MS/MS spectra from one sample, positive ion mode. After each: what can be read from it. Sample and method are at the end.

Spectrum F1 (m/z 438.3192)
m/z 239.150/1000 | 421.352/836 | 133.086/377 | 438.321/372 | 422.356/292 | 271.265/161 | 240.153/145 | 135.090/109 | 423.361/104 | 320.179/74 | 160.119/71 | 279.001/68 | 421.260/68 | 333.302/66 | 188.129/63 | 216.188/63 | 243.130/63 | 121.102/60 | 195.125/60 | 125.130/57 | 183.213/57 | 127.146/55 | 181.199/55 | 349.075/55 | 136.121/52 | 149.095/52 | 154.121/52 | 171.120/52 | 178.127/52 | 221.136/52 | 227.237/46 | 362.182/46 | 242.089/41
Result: Likely formula C23H45NO5 ([M+Na]+, ion C23H45NNaO5+). Likely class: Fatty Acyls. This ion alone may not settle the call. Estimated probability 0.90. RT 7.0 min.
Annotated peaks: 121.102 = C9H13+; 125.130 = C9H17+; 127.146 = C9H19+; 149.095 = C10H13O+; 188.129 = C9H18NO3+; 227.237 = C15H31O+; 271.265 = C17H35O2+; 438.321 = C23H45NNaO5+ (precursor)

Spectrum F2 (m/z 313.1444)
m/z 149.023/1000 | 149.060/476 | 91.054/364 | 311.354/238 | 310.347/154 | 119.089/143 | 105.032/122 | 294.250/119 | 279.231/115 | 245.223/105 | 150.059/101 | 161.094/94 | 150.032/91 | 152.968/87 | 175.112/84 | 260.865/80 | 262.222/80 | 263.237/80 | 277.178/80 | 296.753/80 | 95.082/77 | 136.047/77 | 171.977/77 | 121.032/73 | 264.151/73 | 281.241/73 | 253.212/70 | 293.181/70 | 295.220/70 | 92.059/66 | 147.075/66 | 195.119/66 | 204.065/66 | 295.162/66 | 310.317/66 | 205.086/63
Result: The ion is C19H21O4+. Estimated probability 0.94. RT 6.2 min.
Annotated peaks: 91.054 = C7H7+; 105.032 = C7H5O+; 149.023 = C8H5O3+; 149.060 = C9H9O2+; 161.094 = C11H13O+; 175.112 = C12H15O+; 205.086 = C12H13O3+
Chance of each structure for C19H20O4 [M+H]+: Benzyl butyl phthalate, CCCCOC(=O)c1ccccc1C(=O)OCc1ccccc1 0.25; 1-O-ethyl 2-O-(3-phenylpropyl) benzene-1,2-dicarboxylate, CCOC(=O)c1ccccc1C(=O)OCCCc1ccccc1 0.13; 2-(1-phenylpentoxycarbonyl)benzoic acid, CCCCC(OC(=O)c1ccccc1C(=O)O)c1ccccc1 0.04; not listed 0.58

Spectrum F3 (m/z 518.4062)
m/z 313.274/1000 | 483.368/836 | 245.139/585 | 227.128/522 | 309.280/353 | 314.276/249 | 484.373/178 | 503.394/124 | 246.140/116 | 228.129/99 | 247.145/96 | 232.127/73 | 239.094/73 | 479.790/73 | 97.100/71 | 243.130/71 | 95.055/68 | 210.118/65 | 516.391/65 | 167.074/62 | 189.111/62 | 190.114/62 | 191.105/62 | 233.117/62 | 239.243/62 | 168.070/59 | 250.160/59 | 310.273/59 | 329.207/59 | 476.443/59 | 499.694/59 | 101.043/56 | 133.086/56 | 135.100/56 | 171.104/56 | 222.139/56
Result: The ion is C28H56NO7+. Likely class: Glycerolipids. Estimated probability 0.94. RT 7.8 min.
Annotated peaks: 97.100 = C7H13+; 135.100 = C6H15O3+; 189.111 = C9H17O4+; 191.105 = C12H15O2+; 227.128 = C12H19O4+; 233.117 = C14H17O3+; 250.160 = C18H20N+; 309.280 = C20H37O2+; 310.273 = C19H36NO2+; 313.274 = C19H37O3+; 483.368 = C28H51O6+

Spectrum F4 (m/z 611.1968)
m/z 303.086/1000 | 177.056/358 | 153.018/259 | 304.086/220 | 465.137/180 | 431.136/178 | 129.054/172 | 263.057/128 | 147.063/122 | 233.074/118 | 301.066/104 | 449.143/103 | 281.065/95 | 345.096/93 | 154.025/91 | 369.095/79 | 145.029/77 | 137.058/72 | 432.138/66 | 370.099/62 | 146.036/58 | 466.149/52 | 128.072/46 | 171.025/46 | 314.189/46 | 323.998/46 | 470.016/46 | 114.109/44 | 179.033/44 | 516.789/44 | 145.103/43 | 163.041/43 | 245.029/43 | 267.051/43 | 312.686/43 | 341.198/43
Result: Hesperidin, COc1ccc(C2CC(=O)c3c(O)cc(OC4OC(COC5OC(C)C(O)C(O)C5O)C(O)C(O)C4O)cc3O2)cc1O or a close isomer (C28H34O15, [M+H]+). Estimated probability 0.93. RT 3.0 min.
Annotated peaks: 129.054 = C6H9O3+; 137.058 = C8H9O2+; 145.029 = C9H5O2+; 147.063 = C6H11O4+; 153.018 = C7H5O4+; 179.033 = C9H7O4+; 245.029 = C9H9O8+; 263.057 = C6H15O11+; 267.051 = C12H11O7+; 281.065 = C13H13O7+; 303.086 = C16H15O6+; 341.198 = C18H29O6+; 345.096 = C18H17O7+; 369.095 = C20H17O7+; 449.143 = C22H25O10+; 465.137 = C22H25O11+
Chance of each structure for C28H34O15 [M+H]+: Hesperidin, COc1ccc(C2CC(=O)c3c(O)cc(OC4OC(COC5OC(C)C(O)C(O)C5O)C(O)C(O)C4O)cc3O2)cc1O 0.27; Neohesperidin, COc1ccc(C2CC(=O)c3c(O)cc(OC4OC(CO)C(O)C(O)C4OC4OC(C)C(O)C(O)C4O)cc3O2)cc1O 0.13; COc1cc(C2CC(=O)c3c(O)cc(OC4OC(CO)C(O)C(O)C4OC4OC(C)C(O)C(O)C4O)cc3O2)ccc1O 0.04; Clematin, COc1cc(C2CC(=O)c3c(O)cc(OC4OC(COC5OC(C)C(O)C(O)C5O)C(O)C(O)C4O)cc3O2)ccc1O 0.04; COc1ccc(C=CC(=O)c2c(O)cc(OC3OC(CO)C(O)C(O)C3OC3OC(C)C(O)C(O)C3O)cc2O)cc1O 0.04; not listed 0.48

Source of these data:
Organism: Homo sapiens
Mass spectrometer: maXis
Material: skin swab
Data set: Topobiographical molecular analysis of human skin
